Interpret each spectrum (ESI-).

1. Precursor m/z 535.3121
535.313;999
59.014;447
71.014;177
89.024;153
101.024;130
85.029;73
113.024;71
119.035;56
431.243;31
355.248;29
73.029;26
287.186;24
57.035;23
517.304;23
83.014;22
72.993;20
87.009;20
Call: Ion C26H47O11-, likely [M-H]- of C26H48O11; structure open. CE 27.5.
Annotated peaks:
- 535.313 = C26H47O11- precursor
- 517.304 = C26H45O10-
- 119.035 = C4H7O4-
- 113.024 = C5H5O3-
- 101.024 = C4H5O3-
- 89.024 = C3H5O3-
- 87.009 = C3H3O3-
- 85.029 = C4H5O2-
- 83.014 = C4H3O2-
- 73.029 = C3H5O2-
- 72.993 = C2HO3-
- 71.014 = C3H3O2-
- 59.014 = C2H3O2-
- 57.035 = C3H5O-

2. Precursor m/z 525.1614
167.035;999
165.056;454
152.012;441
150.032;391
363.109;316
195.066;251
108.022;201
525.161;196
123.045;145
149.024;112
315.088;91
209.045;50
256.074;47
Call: Ion C24H29O13-, likely [M-H]- of C24H30O13; structure open. CE 27.5.
Annotated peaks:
- 525.161 = C24H29O13- precursor
- 363.109 = C18H19O8-
- 315.088 = C17H15O6-
- 209.045 = C10H9O5-
- 195.066 = C10H11O4-
- 167.035 = C8H7O4-
- 165.056 = C9H9O3-
- 152.012 = C7H4O4-•
- 150.032 = C8H6O3-•
- 149.024 = C8H5O3-
- 123.045 = C7H7O2-
- 108.022 = C6H4O2-•

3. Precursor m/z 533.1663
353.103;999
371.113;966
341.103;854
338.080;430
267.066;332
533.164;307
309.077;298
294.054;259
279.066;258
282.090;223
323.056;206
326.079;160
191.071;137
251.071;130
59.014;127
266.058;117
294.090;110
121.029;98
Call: Ion C26H29O12-, likely [M-H]- of C26H30O12; structure open. CE 27.5.
Ranked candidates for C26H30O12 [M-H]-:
- 12% COc1cc(C2Oc3c(OC)cc(C=CC(=O)OC4OC(CO)C(O)C(O)C4O)cc3C2CO)ccc1O (in silico)
- 5% Aegineoside, COc1cc(C2Oc3c(OC)cc(C=CC(=O)O)cc3C2CO)ccc1OC1OC(CO)C(O)C(O)C1O
- 83% not listed
Annotated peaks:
- 533.164 = C26H29O12- precursor
- 371.113 = C20H19O7-
- 353.103 = C20H17O6-
- 341.103 = C19H17O6-
- 338.080 = C19H14O6-•
- 323.056 = C18H11O6-
- 309.077 = C18H13O5-
- 294.090 = C18H14O4-•
- 294.054 = C17H10O5-•
- 282.090 = C17H14O4-•
- 279.066 = C17H11O4-
- 267.066 = C16H11O4-
- 266.058 = C16H10O4-•
- 191.071 = C11H11O3-
- 121.029 = C7H5O2-
- 59.014 = C2H3O2-

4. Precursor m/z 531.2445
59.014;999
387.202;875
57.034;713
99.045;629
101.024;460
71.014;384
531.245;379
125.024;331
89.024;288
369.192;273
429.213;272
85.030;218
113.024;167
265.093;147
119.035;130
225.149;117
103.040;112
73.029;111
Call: Ion C25H39O12-, likely [M-H]- of C25H40O12; structure open. CE 27.5.
Annotated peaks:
- 531.245 = C25H39O12- precursor
- 429.213 = C21H33O9-
- 387.202 = C19H31O8-
- 265.093 = C10H17O8-
- 225.149 = C13H21O3-
- 125.024 = C6H5O3-
- 119.035 = C4H7O4-
- 113.024 = C5H5O3-
- 103.040 = C4H7O3-
- 101.024 = C4H5O3-
- 99.045 = C5H7O2-
- 89.024 = C3H5O3-
- 85.030 = C4H5O2-
- 73.029 = C3H5O2-
- 71.014 = C3H3O2-
- 59.014 = C2H3O2-
- 57.034 = C3H5O-

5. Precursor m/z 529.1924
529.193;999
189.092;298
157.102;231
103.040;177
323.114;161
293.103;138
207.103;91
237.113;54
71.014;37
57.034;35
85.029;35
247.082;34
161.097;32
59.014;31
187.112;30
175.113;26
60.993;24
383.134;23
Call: Ion C24H33O13-, likely [M-H]- of C24H34O13; structure open. CE 27.5.
Annotated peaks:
- 529.193 = C24H33O13- precursor
- 323.114 = C16H19O7-
- 293.103 = C15H17O6-
- 237.113 = C13H17O4-
- 207.103 = C12H15O3-
- 189.092 = C12H13O2-
- 187.112 = C13H15O-
- 175.113 = C12H15O-
- 161.097 = C11H13O-
- 157.102 = C12H13-
- 103.040 = C4H7O3-
- 85.029 = C4H5O2-
- 71.014 = C3H3O2-
- 60.993 = CHO3-
- 59.014 = C2H3O2-
- 57.034 = C3H5O-

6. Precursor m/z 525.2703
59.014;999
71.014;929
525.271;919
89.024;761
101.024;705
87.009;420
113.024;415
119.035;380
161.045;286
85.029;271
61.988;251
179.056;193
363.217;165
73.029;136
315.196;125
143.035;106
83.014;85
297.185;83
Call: Ion formula probably C27H41O10-. CE 27.5.
Annotated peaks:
- 525.271 = C27H41O10- precursor
- 363.217 = C21H31O5-
- 179.056 = C6H11O6-
- 161.045 = C6H9O5-
- 143.035 = C6H7O4-
- 119.035 = C4H7O4-
- 113.024 = C5H5O3-
- 101.024 = C4H5O3-
- 89.024 = C3H5O3-
- 87.009 = C3H3O3-
- 85.029 = C4H5O2-
- 83.014 = C4H3O2-
- 73.029 = C3H5O2-
- 71.014 = C3H3O2-
- 59.014 = C2H3O2-

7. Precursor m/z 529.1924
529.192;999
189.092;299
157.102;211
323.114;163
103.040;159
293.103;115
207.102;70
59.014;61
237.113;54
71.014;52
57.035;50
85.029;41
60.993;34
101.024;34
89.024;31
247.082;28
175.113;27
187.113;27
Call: Composition C24H33O13-; not identified further. CE 27.5.
Annotated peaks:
- 529.192 = C24H33O13- precursor
- 323.114 = C16H19O7-
- 293.103 = C15H17O6-
- 247.082 = C10H15O7-
- 237.113 = C13H17O4-
- 189.092 = C12H13O2-
- 187.113 = C13H15O-
- 175.113 = C12H15O-
- 157.102 = C12H13-
- 103.040 = C4H7O3-
- 101.024 = C4H5O3-
- 89.024 = C3H5O3-
- 85.029 = C4H5O2-
- 71.014 = C3H3O2-
- 60.993 = CHO3-
- 59.014 = C2H3O2-
- 57.035 = C3H5O-

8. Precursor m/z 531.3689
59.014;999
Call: Ion C32H51O6-, likely [M-H]- of C32H52O6; structure open. CE 27.5.
Annotated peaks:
- 59.014 = C2H3O2-

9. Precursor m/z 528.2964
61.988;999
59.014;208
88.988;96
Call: Ion formula probably C30H42NO7-. CE 27.5.
Annotated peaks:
- 88.988 = C2HO4-
- 59.014 = C2H3O2-

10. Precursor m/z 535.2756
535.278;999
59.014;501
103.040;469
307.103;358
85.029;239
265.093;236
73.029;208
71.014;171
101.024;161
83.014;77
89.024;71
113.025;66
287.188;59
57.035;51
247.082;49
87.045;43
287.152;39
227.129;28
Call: Ion C25H43O12-, likely [M-H]- of C25H44O12; structure open. CE 27.5.
Annotated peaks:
- 535.278 = C25H43O12- precursor
- 287.188 = C15H27O5-
- 287.152 = C14H23O6-
- 265.093 = C10H17O8-
- 247.082 = C10H15O7-
- 227.129 = C12H19O4-
- 113.025 = C5H5O3-
- 103.040 = C4H7O3-
- 101.024 = C4H5O3-
- 89.024 = C3H5O3-
- 87.045 = C4H7O2-
- 85.029 = C4H5O2-
- 83.014 = C4H3O2-
- 73.029 = C3H5O2-
- 71.014 = C3H3O2-
- 59.014 = C2H3O2-
- 57.035 = C3H5O-

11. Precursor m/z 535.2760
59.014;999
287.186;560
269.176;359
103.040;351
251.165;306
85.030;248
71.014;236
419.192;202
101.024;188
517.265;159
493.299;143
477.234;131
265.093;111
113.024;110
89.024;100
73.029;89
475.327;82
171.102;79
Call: Composition C25H43O12-; not identified further. CE 27.5.
Annotated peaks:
- 517.265 = C25H41O11-
- 477.234 = C22H37O11-
- 287.186 = C15H27O5-
- 269.176 = C15H25O4-
- 265.093 = C10H17O8-
- 251.165 = C15H23O3-
- 171.102 = C9H15O3-
- 113.024 = C5H5O3-
- 103.040 = C4H7O3-
- 101.024 = C4H5O3-
- 89.024 = C3H5O3-
- 85.030 = C4H5O2-
- 73.029 = C3H5O2-
- 71.014 = C3H3O2-
- 59.014 = C2H3O2-

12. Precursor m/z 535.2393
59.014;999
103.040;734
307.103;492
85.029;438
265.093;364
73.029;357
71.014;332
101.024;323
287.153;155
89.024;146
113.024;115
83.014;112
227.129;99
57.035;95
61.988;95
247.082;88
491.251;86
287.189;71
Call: Ion C24H39O13-, likely [M-H]- of C24H40O13; structure open. CE 27.5.
Annotated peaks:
- 491.251 = C23H39O11-
- 265.093 = C10H17O8-
- 247.082 = C10H15O7-
- 227.129 = C12H19O4-
- 113.024 = C5H5O3-
- 103.040 = C4H7O3-
- 101.024 = C4H5O3-
- 89.024 = C3H5O3-
- 85.029 = C4H5O2-
- 83.014 = C4H3O2-
- 73.029 = C3H5O2-
- 71.014 = C3H3O2-
- 59.014 = C2H3O2-
- 57.035 = C3H5O-

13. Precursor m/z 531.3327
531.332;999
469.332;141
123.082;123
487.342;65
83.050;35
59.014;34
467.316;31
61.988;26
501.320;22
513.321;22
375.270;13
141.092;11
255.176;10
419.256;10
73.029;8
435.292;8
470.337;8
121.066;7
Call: Composition C31H47O7-; not identified further. CE 27.5.
Annotated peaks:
- 531.332 = C31H47O7- precursor
- 469.332 = C30H45O4-
- 435.292 = C29H39O3-
- 255.176 = C18H23O-
- 141.092 = C8H13O2-
- 123.082 = C8H11O-
- 121.066 = C8H9O-
- 83.050 = C5H7O-
- 73.029 = C3H5O2-
- 59.014 = C2H3O2-

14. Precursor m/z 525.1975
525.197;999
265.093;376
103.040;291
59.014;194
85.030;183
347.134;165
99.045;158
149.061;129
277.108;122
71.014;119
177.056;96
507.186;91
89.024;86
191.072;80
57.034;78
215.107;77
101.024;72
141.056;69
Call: Composition C25H33O12-; not identified further. CE 27.5.
Annotated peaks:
- 525.197 = C25H33O12- precursor
- 265.093 = C10H17O8-
- 191.072 = C11H11O3-
- 177.056 = C10H9O3-
- 149.061 = C9H9O2-
- 141.056 = C7H9O3-
- 103.040 = C4H7O3-
- 101.024 = C4H5O3-
- 99.045 = C5H7O2-
- 89.024 = C3H5O3-
- 85.030 = C4H5O2-
- 71.014 = C3H3O2-
- 59.014 = C2H3O2-
- 57.034 = C3H5O-

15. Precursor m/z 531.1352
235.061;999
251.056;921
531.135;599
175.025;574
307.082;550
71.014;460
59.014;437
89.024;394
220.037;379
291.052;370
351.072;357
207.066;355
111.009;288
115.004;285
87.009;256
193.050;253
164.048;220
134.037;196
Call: Ion C22H27O15-, likely [M-H]- of C22H28O15; structure open. CE 27.5.
Annotated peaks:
- 531.135 = C22H27O15- precursor
- 291.052 = C14H11O7-
- 251.056 = C12H11O6-
- 235.061 = C12H11O5-
- 220.037 = C11H8O5-•
- 207.066 = C11H11O4-
- 193.050 = C10H9O4-
- 175.025 = C6H7O6-
- 164.048 = C9H8O3-•
- 134.037 = C8H6O2-•
- 115.004 = C4H3O4-
- 111.009 = C5H3O3-
- 89.024 = C3H5O3-
- 87.009 = C3H3O3-
- 71.014 = C3H3O2-
- 59.014 = C2H3O2-

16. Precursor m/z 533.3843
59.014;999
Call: Composition C32H53O6-; not identified further. CE 27.5.
Annotated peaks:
- 59.014 = C2H3O2-

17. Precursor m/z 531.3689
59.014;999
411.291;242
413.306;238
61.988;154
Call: Composition C32H51O6-; not identified further. CE 27.5.
Annotated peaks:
- 411.291 = C27H39O3-
- 59.014 = C2H3O2-

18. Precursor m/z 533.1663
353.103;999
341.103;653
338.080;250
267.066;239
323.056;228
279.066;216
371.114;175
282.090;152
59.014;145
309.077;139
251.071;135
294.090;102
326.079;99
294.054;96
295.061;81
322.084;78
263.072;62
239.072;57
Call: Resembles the [M-H]- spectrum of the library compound (COc1cc(C2Oc3c(OC)cc(C=CC(=O)OC4CC(O)(C(=O)O)CC(O)C4O)cc3C2CO)ccc1O, m/z 545.1664); the precursor differs by -C. Ion C26H29O12-, neutral C26H30O12. The scaffold is a hypothesis. CE 27.5.
Annotated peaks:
- 371.114 = C20H19O7-
- 353.103 = C20H17O6-
- 341.103 = C19H17O6-
- 338.080 = C19H14O6-•
- 323.056 = C18H11O6-
- 309.077 = C18H13O5-
- 294.090 = C18H14O4-•
- 282.090 = C17H14O4-•
- 263.072 = C17H11O3-
- 239.072 = C15H11O3-

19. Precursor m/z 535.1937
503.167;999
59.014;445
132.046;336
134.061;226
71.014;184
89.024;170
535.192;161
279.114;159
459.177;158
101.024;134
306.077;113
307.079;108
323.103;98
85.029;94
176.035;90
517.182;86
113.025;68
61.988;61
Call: Ion C25H31N2O11-, likely [M-H]- of C25H32N2O11; structure open. CE 27.5.
Annotated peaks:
- 535.192 = C25H31N2O11- precursor
- 503.167 = C24H27N2O10-
- 459.177 = C23H27N2O8-
- 307.079 = C10H15N2O9-
- 279.114 = C17H15N2O2-
- 176.035 = C9H6NO3-
- 134.061 = C8H8NO-
- 132.046 = C8H6NO-
- 113.025 = C5H5O3-
- 101.024 = C4H5O3-
- 89.024 = C3H5O3-
- 85.029 = C4H5O2-
- 71.014 = C3H3O2-
- 59.014 = C2H3O2-

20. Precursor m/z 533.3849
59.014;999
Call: Composition C32H53O6-; not identified further. CE 27.5.
Annotated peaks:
- 59.014 = C2H3O2-

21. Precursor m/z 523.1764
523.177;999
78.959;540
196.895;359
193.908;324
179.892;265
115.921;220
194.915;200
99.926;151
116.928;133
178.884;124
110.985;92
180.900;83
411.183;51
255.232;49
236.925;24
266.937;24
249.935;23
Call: Unknown. CE 27.5.

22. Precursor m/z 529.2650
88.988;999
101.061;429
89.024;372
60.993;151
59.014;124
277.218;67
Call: Formula only (level 4): ion C26H41O11-; adduct uncertain. CE 27.5.
Annotated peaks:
- 277.218 = C18H29O2-
- 101.061 = C5H9O2-
- 89.024 = C3H5O3-
- 88.988 = C2HO4-
- 60.993 = CHO3-
- 59.014 = C2H3O2-

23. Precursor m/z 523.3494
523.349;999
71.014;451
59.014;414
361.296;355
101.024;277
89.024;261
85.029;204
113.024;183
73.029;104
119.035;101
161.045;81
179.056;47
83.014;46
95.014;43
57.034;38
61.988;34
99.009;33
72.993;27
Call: Ion C26H51O10-, likely [M-H]- of C26H52O10; structure open. CE 27.5.
Annotated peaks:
- 523.349 = C26H51O10- precursor
- 179.056 = C6H11O6-
- 161.045 = C6H9O5-
- 119.035 = C4H7O4-
- 113.024 = C5H5O3-
- 101.024 = C4H5O3-
- 99.009 = C4H3O3-
- 95.014 = C5H3O2-
- 89.024 = C3H5O3-
- 85.029 = C4H5O2-
- 83.014 = C4H3O2-
- 73.029 = C3H5O2-
- 72.993 = C2HO3-
- 71.014 = C3H3O2-
- 59.014 = C2H3O2-
- 57.034 = C3H5O-

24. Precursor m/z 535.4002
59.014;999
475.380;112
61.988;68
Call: Composition C32H55O6-; not identified further. CE 27.5.
Annotated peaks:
- 475.380 = C30H51O4-
- 59.014 = C2H3O2-

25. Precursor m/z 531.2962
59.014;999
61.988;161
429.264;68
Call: Composition C30H43O8-; not identified further. CE 27.5.
Annotated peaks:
- 59.014 = C2H3O2-

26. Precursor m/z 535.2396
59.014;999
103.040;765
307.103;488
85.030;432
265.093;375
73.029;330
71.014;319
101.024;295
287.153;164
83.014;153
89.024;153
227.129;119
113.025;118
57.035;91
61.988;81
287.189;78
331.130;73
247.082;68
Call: Ion C24H39O13-, likely [M-H]- of C24H40O13; structure open. CE 27.5.
Annotated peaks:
- 265.093 = C10H17O8-
- 247.082 = C10H15O7-
- 227.129 = C12H19O4-
- 113.025 = C5H5O3-
- 103.040 = C4H7O3-
- 101.024 = C4H5O3-
- 89.024 = C3H5O3-
- 85.030 = C4H5O2-
- 83.014 = C4H3O2-
- 73.029 = C3H5O2-
- 71.014 = C3H3O2-
- 59.014 = C2H3O2-
- 57.035 = C3H5O-

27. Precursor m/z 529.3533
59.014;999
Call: Ion formula probably C32H49O6-. CE 27.5.
Annotated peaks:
- 59.014 = C2H3O2-

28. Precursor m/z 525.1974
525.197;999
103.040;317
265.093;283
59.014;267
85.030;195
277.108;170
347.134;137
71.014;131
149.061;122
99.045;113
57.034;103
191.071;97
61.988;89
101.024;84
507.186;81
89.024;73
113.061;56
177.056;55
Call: Composition C25H33O12-; not identified further. CE 27.5.
Annotated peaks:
- 525.197 = C25H33O12- precursor
- 277.108 = C15H17O5-
- 265.093 = C10H17O8-
- 191.071 = C11H11O3-
- 177.056 = C10H9O3-
- 149.061 = C9H9O2-
- 113.061 = C6H9O2-
- 103.040 = C4H7O3-
- 101.024 = C4H5O3-
- 99.045 = C5H7O2-
- 89.024 = C3H5O3-
- 85.030 = C4H5O2-
- 71.014 = C3H3O2-
- 59.014 = C2H3O2-
- 57.034 = C3H5O-

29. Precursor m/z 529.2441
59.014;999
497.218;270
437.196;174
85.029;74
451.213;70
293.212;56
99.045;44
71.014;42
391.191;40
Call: Ion C29H37O9-, likely [M-H]- of C29H38O9; structure open. CE 27.5.
Annotated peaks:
- 497.218 = C28H33O8-
- 451.213 = C27H31O6-
- 391.191 = C25H27O4-
- 293.212 = C18H29O3-
- 99.045 = C5H7O2-
- 85.029 = C4H5O2-
- 71.014 = C3H3O2-
- 59.014 = C2H3O2-

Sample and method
Source given for the study: Melia azedarach
MS platform: Q Exactive
Data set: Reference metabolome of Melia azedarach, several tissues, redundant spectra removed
